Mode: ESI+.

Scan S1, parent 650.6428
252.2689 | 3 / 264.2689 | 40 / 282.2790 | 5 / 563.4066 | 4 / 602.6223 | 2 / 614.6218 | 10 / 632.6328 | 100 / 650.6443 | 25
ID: Lipid: Cer 18:1;O2/24:0 (C42H83NO3, [M+H]+). Double-bond positions are not determined. Retention time: 8.9 min.
Assigned peaks: m/z 264.2689 C18H34N+ | m/z 282.2790 C18H36NO+ | m/z 614.6218 C42H80NO+ (2 H2O lost) | m/z 632.6328 C42H82NO2+ (H2O lost) | m/z 650.6443 C42H84NO3+ precursor

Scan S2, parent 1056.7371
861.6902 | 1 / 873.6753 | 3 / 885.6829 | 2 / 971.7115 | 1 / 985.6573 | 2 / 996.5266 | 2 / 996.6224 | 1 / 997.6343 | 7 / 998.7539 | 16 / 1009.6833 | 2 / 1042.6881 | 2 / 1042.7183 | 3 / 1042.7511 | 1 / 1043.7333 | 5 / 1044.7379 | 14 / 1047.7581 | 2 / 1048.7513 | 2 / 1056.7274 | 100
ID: Not annotated. Retention time: 9.0 min.

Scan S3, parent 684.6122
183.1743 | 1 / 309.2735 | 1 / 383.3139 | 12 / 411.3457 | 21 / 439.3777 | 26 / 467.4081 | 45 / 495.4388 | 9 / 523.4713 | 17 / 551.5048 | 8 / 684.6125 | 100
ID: [M+NH4]+ of TG 38:0, C41H78O6 (rule-based lipid annotation). Sum composition; the individual chains are not resolved. Retention time: 9.1 min.
Assigned peaks: m/z 383.3139 C23H43O4+ | m/z 411.3457 C25H47O4+ | m/z 439.3777 C27H51O4+ | m/z 467.4081 C29H55O4+ | m/z 495.4388 C31H59O4+ | m/z 523.4713 C33H63O4+ | m/z 551.5048 C35H67O4+ | m/z 684.6125 C41H82NO6+ precursor

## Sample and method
Species: Mus musculus
Enos background: +/+
Material: retina
Genotype: db/db
Health: diabetic
Study: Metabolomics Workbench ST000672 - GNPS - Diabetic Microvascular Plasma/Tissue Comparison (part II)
